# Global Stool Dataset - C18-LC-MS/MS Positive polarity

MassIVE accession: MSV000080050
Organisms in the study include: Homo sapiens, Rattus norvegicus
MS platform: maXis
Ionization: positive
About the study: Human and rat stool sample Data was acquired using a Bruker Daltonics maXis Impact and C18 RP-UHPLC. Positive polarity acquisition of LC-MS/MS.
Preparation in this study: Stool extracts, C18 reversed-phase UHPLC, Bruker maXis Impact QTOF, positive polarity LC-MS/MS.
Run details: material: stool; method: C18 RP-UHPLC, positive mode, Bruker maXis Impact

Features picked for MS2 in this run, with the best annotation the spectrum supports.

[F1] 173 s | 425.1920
(116.070,16) "C5H10NO2+"
(120.081,20) "C8H10N+"
(132.080,12) "C9H10N+"
(144.080,6) "C10H10N+"
(162.090,12) "C10H12NO+"
(198.091,21) "C13H12NO+"
(202.086,10) "C12H12NO2+"
(228.101,8) "C14H14NO2+"
(242.101,9) "C11H16NO5+"
(246.112,30) "C14H16NO3+"
(247.117,7)
(263.138,17) "C14H19N2O3+"
(264.122,100) "C14H18NO4+"
(265.126,14)
(341.149,61) "C19H21N2O4+ (loss of CH8O4)"
(342.151,11)
(389.170,53) "C20H25N2O6+ (loss of 2 H2O)"
(390.173,10)
Which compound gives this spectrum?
Ion C20H29N2O8+, likely [M+H]+ of C20H28N2O8; structure open. Estimated probability 0.99.
Chance of each structure for C20H28N2O8 [M+H]+: 0.19 O=C(CNC(Cc1ccccc1)C(=O)N1CCCC1C(=O)O)C(O)C(O)C(O)CO (in silico); 0.04 O=C(O)C1CCCN1C(=O)C(Cc1ccccc1)NCC1(O)OC(CO)C(O)C1O (in silico); 0.77 other

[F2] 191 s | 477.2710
(114.054,3)
(116.071,38) "C5H10NO2+"
(117.073,3)
(119.048,3)
(136.075,100) "C8H10NO+"
(137.078,8)
(147.044,3)
(171.149,69) "C9H19N2O+"
(172.152,7)
(199.144,43) "C10H19N2O2+"
(200.146,6)
(234.108,2)
(235.143,7) "C13H19N2O2+"
(262.106,5) "C14H16NO4+"
(263.137,2)
(279.134,42) "C14H19N2O4+"
(280.136,6)
(317.184,3)
Best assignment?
Ion C24H37N4O6+, likely [M+H]+ of C24H36N4O6; structure open. Estimated probability 0.99.
Chance of each structure for C24H36N4O6 [M+H]+: 0.22 CC(C)C(N)C(=O)NC(C(=O)NC(Cc1ccc(O)cc1)C(=O)N1CCCC1C(=O)O)C(C)C (in silico); 0.78 other

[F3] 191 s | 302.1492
(114.055,8)
(115.054,5)
(116.072,4)
(117.057,4)
(125.073,5)
(130.062,16)
(132.081,44) "C9H10N+"
(133.083,5)
(142.064,10)
(144.080,19) "C10H10N+"
(159.091,100) "C10H11N2+"
(160.094,13)
(170.060,20) "C11H8NO+"
(171.073,2)
(172.076,4)
(218.053,3)
(285.123,5) "C16H17N2O3+ (loss of NH3)"
(300.161,3)
What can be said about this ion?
Formula C16H19N3O3, ion [M+H]+. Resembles trp-pro (NC(Cc1c[nH]c2ccccc12)C(=O)N1CCCC1C(=O)O) but not peak for peak; possibly an isomer.

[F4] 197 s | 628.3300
(127.086,7) "C6H11N2O+"
(132.101,8) "C6H14NO2+"
(155.080,28) "C7H11N2O2+"
(186.122,23)
(187.070,14) "C7H11N2O4+"
(197.127,8) "C10H17N2O2+"
(214.118,7) "C9H16N3O3+"
(243.133,23) "C11H19N2O4+"
(256.129,13)
(261.143,8)
(284.123,62) "C12H18N3O5+"
(285.127,10)
(302.134,8)
(318.166,7)
(397.206,8)
(415.218,100) "C18H31N4O7+"
(416.221,23)
(419.056,10)
Best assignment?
Ion C27H46N7O10+, likely [M+H]+ of C27H45N7O10; structure open. Estimated probability 0.98.
Chance of each structure for C27H45N7O10 [M+H]+: 0.08 CCC(C)C(NC(=O)C(CCC(=O)O)NC(=O)CNC(=O)C1CCCN1C(=O)C(NC(=O)C(N)CC(N)=O)C(C)C)C(=O)O (in silico); 0.03 CC(C)CC(NC(=O)C(CCC(=O)O)NC(=O)CNC(=O)C1CCCN1C(=O)C(NC(=O)C(N)CC(N)=O)C(C)C)C(=O)O (in silico); 0.89 other

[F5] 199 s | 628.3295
(127.086,7) "C6H11N2O+"
(155.081,28) "C7H11N2O2+"
(186.123,23) "C8H16N3O2+"
(187.070,12) "C7H11N2O4+"
(197.128,9) "C10H17N2O2+"
(214.119,10)
(243.133,16) "C11H19N2O4+"
(244.137,4)
(256.127,9)
(261.144,7) "C11H21N2O5+"
(284.123,62) "C12H18N3O5+"
(285.126,10)
(302.135,9)
(318.165,9)
(397.208,6)
(415.217,100) "C18H31N4O7+"
(416.220,29)
(419.059,7)
Best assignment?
Ion C27H46N7O10+, likely [M+H]+ of C27H45N7O10; structure open. Estimated probability 0.98.
Chance of each structure for C27H45N7O10 [M+H]+: 0.08 CCC(C)C(NC(=O)C(CCC(=O)O)NC(=O)CNC(=O)C1CCCN1C(=O)C(NC(=O)C(N)CC(N)=O)C(C)C)C(=O)O (in silico); 0.03 CC(C)CC(NC(=O)C(CCC(=O)O)NC(=O)CNC(=O)C1CCCN1C(=O)C(NC(=O)C(N)CC(N)=O)C(C)C)C(=O)O (in silico); 0.89 other

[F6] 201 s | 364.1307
(162.059,2)
(190.053,18)
(217.041,10) "C11H6FN2O2+"
(218.048,13) "C11H7FN2O2+•"
(231.056,5)
(241.084,3)
(245.072,4) "C13H10FN2O2+"
(271.087,5) "C15H12FN2O2+ (loss of C2H7NO3)"
(282.121,3)
(288.114,11) "C15H15FN3O2+ (loss of C2H4O3)"
(289.100,3)
(306.123,5) "C15H17FN3O3+ (loss of C2H2O2)"
(326.113,8)
(344.122,5) "C17H18N3O5+ (loss of HF)"
(346.120,100) "C17H17FN3O4+ (loss of H2O)"
(347.123,20)
(348.126,3)
(364.130,90) "C17H19FN3O5+ (precursor)"
Best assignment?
Ion C17H19FN3O5+, likely [M+H]+ of C17H18FN3O5; structure open. Estimated probability 0.98.

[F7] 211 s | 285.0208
(92.049,15) "C6H6N+ (piece *c1ccc(N)cc1)"
(93.051,2)
(108.045,100) "C6H6NO+"
(109.047,5)
(130.016,19) "C4H5ClN3+ (piece *Nc1ccc(Cl)nn1)"
(132.015,5)
(156.011,99) "C6H6NO2S+ (piece *S(=O)(=O)c1ccc(N)cc1)"
(157.015,9)
(158.007,4)
(184.074,2)
(219.042,2)
(285.019,2) "C10H10ClN4O2S+ (precursor)"
Annotation?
Best structure, with high confidence: Sulfachloropyridazine, Nc1ccc(S(=O)(=O)Nc2ccc(Cl)nn2)cc1 (C10H9ClN4O2S, [M+H]+). Estimated probability 0.90.
Chance of each structure for C10H9ClN4O2S [M+H]+: 0.90 Sulfachloropyridazine, Nc1ccc(S(=O)(=O)Nc2ccc(Cl)nn2)cc1; 0.04 Sulfaclozine, Nc1ccc(S(=O)(=O)Nc2cncc(Cl)n2)cc1; 0.06 other

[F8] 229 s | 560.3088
(120.081,4) "C8H10N+"
(126.054,3)
(133.086,2)
(167.119,3)
(169.132,4)
(176.107,6) "C11H14NO+"
(177.111,2)
(181.094,3)
(195.112,8) "C10H15N2O2+"
(213.123,2)
(215.139,77) "C10H19N2O3+"
(216.141,12)
(221.127,5)
(231.110,3)
(312.191,100) "C15H26N3O4+"
(313.194,20)
(314.197,4)
(413.240,2)
Best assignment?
Ion C28H42N5O7+, likely [M+H]+ of C28H41N5O7; structure open. Estimated probability 0.97.
Chance of each structure for C28H41N5O7 [M+H]+: 0.22 CC(C)C(NC(=O)C1CCCN1C(=O)C1CCCN1C(=O)C(NC(=O)C(N)Cc1ccccc1)C(C)O)C(=O)O (in silico); 0.78 other

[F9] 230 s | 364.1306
(186.057,2)
(189.083,8) "C11H10FN2+"
(201.081,2)
(215.058,3)
(217.040,79)
(218.045,8)
(229.077,6) "C13H10FN2O+"
(235.051,4)
(257.072,53) "C14H10FN2O2+"
(258.074,7)
(275.081,12)
(346.120,100) "C17H17FN3O4+ (loss of H2O)"
(347.122,20)
(348.124,2)
(364.130,77) "C17H19FN3O5+ (precursor)"
Annotation?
Ion C17H19FN3O5+, likely [M+H]+ of C17H18FN3O5; structure open. Estimated probability 0.91.

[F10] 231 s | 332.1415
(110.071,16)
(120.080,53) "C8H10N+"
(162.102,12) "C9H12N3+"
(191.060,8)
(203.062,26) "C11H8FN2O+"
(204.070,22) "C11H9FN2O+•"
(205.076,35)
(231.056,24) "C12H8FN2O2+"
(231.094,20) "C13H12FN2O+"
(235.117,12)
(245.108,100) "C14H14FN2O+ (loss of C3H5NO2)"
(246.112,16)
(268.143,13) "C16H18N3O+ (loss of CHFO2)"
(286.135,8) "C16H17FN3O+ (loss of CH2O2)"
(288.149,74) "C16H19FN3O+ (loss of CO2)"
(289.154,10)
(314.129,40) "C17H17FN3O2+ (loss of H2O)"
(332.140,46) "C17H19FN3O3+ (precursor)"
What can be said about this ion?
Ion C17H19FN3O3+, likely [M+H]+ of C17H18FN3O3; structure open. Estimated probability 0.96.

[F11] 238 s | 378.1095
(120.080,12) "C8H10N+"
(136.074,7)
(187.144,6)
(189.080,7)
(216.102,8)
(217.040,58)
(218.046,7) "C8H9FNO5+"
(235.049,6)
(257.072,34) "C14H10FN2O2+"
(258.074,7)
(275.082,7) "C14H12FN2O3+"
(287.078,10)
(303.077,6) "C15H12FN2O4+ (loss of C2H5NO2)"
(360.098,100) "C17H15FN3O5+ (loss of H2O)"
(361.102,16)
(364.130,7)
(376.091,6)
(378.109,70) "C17H17FN3O6+ (precursor)"
What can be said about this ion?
Ion C17H17FN3O6+, likely [M+H]+ of C17H16FN3O6; structure open. Estimated probability 0.90.
Chance of each structure for C17H16FN3O6 [M+H]+: 0.11 O=C(O)CNC(=O)CNc1cc2c(cc1F)c(=O)c(C(=O)O)cn2C1CC1 (in silico); 0.89 other

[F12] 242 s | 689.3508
(171.112,3)
(195.113,2)
(199.107,4)
(215.139,31) "C10H19N2O3+"
(216.142,4)
(231.112,3)
(249.123,7) "C13H17N2O3+"
(259.108,3)
(277.118,4)
(285.121,3)
(312.192,100) "C15H26N3O4+"
(313.194,17)
(314.196,2)
(360.155,3)
(378.167,2)
(413.238,6)
(431.192,2)
(689.350,2) "C33H49N6O10+ (precursor)"
Identity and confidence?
Ion C33H49N6O10+, likely [M+H]+ of C33H48N6O10; structure open. Likely class: Polypeptides. Estimated probability 0.97.
Chance of each structure for C33H48N6O10 [M+H]+: 0.21 CC(C)C(NC(=O)C1CCCN1C(=O)C1CCCN1C(=O)C(NC(=O)C(Cc1ccccc1)NC(=O)C(N)CCC(=O)O)C(C)O)C(=O)O (in silico); 0.79 other

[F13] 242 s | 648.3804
(99.044,25) "C5H7O2+"
(111.043,22) "C6H7O2+"
(125.059,14) "C7H9O2+"
(131.069,17)
(133.085,100) "C6H13O3+"
(155.070,62) "C8H11O3+"
(173.081,18) "C8H13O4+"
(175.098,15)
(177.111,56)
(199.094,13)
(221.137,15) "C10H21O5+"
(261.134,17) "C12H21O6+"
(305.160,20) "C14H25O7+"
(331.173,12) "C16H27O7+"
(349.184,18) "C16H29O8+"
(393.212,13)
(631.355,47) "C28H55O15+ (loss of NH3)"
(632.359,22)
Best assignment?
Ion C28H58NO15+, likely [M+NH4]+ of C28H54O15; structure open. Estimated probability 0.91.
Chance of each structure for C28H54O15 [M+NH4]+: 0.08 OCCOCCOCCOCCOCCOCCOC1COC2C(OCCOCCOCCOCCOCCO)COC12 (in silico); 0.05 O=C(O)CCCCC(=O)OCCOCCOCCOCCOCCOCCOCCOCCOCCOCCOCCO; 0.87 other

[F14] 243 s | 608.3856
(133.086,100) "C6H13O3+ (piece *CCOCCOCCO)"
(134.088,12)
(169.132,9)
(175.097,15)
(177.112,61) "C8H17O4+ (piece *CCOCCOCCOCCO)"
(197.129,22)
(213.124,22)
(221.137,13)
(265.165,7) "C12H25O6+ (piece *CCOCCOCCOCCOCCOCCO)"
(296.196,25) "C17H28O4+•"
(303.049,41)
(309.188,8)
(367.274,7)
(371.225,7) "C16H35O9+ (piece *OCCOCCOCCOCCOCCOCCOCCOCCO)"
(395.266,7)
(591.359,27) "C26H55O14+ (loss of NH3)"
(592.375,24)
(593.378,8)
Best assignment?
Best structure, with high confidence: HO-PEG13-OH, OCCOCCOCCOCCOCCOCCOCCOCCOCCOCCOCCOCCOCCO (C26H54O14, [M+NH4]+). Likely class: Organooxygen compounds. Estimated probability 1.00.
Chance of each structure for C26H54O14 [M+NH4]+: 1.00 HO-PEG13-OH, OCCOCCOCCOCCOCCOCCOCCOCCOCCOCCOCCOCCOCCO; 0.00 other

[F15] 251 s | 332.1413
(231.057,69) "C12H8FN2O2+"
(232.059,9)
(245.109,3)
(273.089,2)
(294.123,4)
(312.134,3)
(314.130,100) "C17H17FN3O2+ (loss of H2O)"
(315.133,14)
(332.141,68) "C17H19FN3O3+ (precursor)"
Best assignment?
Ion formula C17H19FN3O3+; adduct and structure open. Estimated probability 1.00.

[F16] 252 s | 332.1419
(231.057,75) "C12H8FN2O2+"
(232.059,10)
(245.107,2)
(273.090,3)
(294.124,5)
(312.134,2)
(314.131,100) "C17H17FN3O2+ (loss of H2O)"
(315.133,16)
(332.141,70) "C17H19FN3O3+ (precursor)"
Best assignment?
Ion formula C17H19FN3O3+; adduct and structure open. Likely class: Quinolines and derivatives. Estimated probability 1.00.

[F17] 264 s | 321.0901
(189.082,4)
(201.081,2)
(215.027,4) "C11H7N2OS+"
(216.068,2)
(217.042,87) "C11H9N2OS+"
(218.045,10)
(229.078,5) "C13H13N2S+ (loss of C2H4O4)"
(235.053,3)
(235.089,2)
(257.073,16) "C14H13N2OS+ (loss of CH2O2 + H2O)"
(261.067,2)
(262.039,16) "C12H10N2O3S+•"
(263.043,3)
(275.083,5) "C14H15N2O2S+ (loss of CH2O2)"
(303.080,100) "C15H15N2O3S+ (loss of H2O)"
(304.082,13)
(305.086,3)
(321.090,69) "C15H17N2O4S+ (precursor)"
What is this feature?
Formula only (level 4): C15H16N2O4S, [M+H]+.

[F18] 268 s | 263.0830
(148.043,5)
(149.051,4) "C8H6FN2+"
(176.037,3)
(177.082,11) "C10H10FN2+ (loss of C3H2O3)"
(189.081,6) "C11H10FN2+ (loss of C2H2O3)"
(203.025,4)
(203.060,3)
(204.033,76) "C10H5FN2O2+•"
(205.037,9)
(217.076,16) "C12H10FN2O+ (loss of CH2O2)"
(222.043,4)
(223.048,2)
(245.072,100) "C13H10FN2O2+ (loss of H2O)"
(246.075,15)
(263.082,44) "C13H12FN2O3+ (precursor)"
Identity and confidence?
Ion C13H12FN2O3+, likely [M+H]+ of C13H11FN2O3; structure open. Estimated probability 1.00.
Chance of each structure for C13H11FN2O3 [M+H]+: 0.38 Nc1cc2c(cc1F)c(=O)c(C(=O)O)cn2C1CC1; 0.62 other

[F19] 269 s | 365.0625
(96.045,3)
(109.051,3)
(140.016,100) "C6H6NOS+"
(141.024,38) "C6H7NOS+•"
(142.031,7)
(143.020,3)
(165.024,11) "C8H7NOS+•"
(166.031,2)
(182.027,4) "C8H8NO2S+"
(183.033,5)
(184.042,10) "C8H10NO2S+"
(323.052,2)
(346.120,3)
(347.050,3)
Annotation?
Ion C16H17N2O4S2+, likely [M+H]+ of C16H16N2O4S2; structure open. Estimated probability 0.95.
Chance of each structure for C16H16N2O4S2 [M+H]+: 0.30 CC(=O)Nc1ccc(O)c(SSc2cc(NC(C)=O)ccc2O)c1; 0.07 CC(=O)Nc1ccc(SSc2ccc(NC(C)=O)c(O)c2)cc1O (in silico); 0.63 other

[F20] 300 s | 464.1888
(137.059,14) "C8H9O2+"
(152.105,4)
(171.042,3)
(175.074,3)
(203.069,100) "C12H11O3+"
(204.072,11)
(288.157,73) "C17H22NO3+"
(289.160,12)
(464.187,4) "C23H30NO9+ (precursor)"
What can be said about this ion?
Ion C23H30NO9+, likely [M+H]+ of C23H29NO9; structure open. Likely class: Organooxygen compounds. Estimated probability 0.97.
Chance of each structure for C23H29NO9 [M+H]+: 0.21 COc1cc(C=CC=CC(=O)N2CCCCC2)ccc1OC1OC(C(=O)O)C(O)C(O)C1O (in silico); 0.03 COc1ccc(C=CC=CC(=O)N2CCCCC2)cc1OC1OC(C(=O)O)C(O)C(O)C1O (in silico); 0.76 other
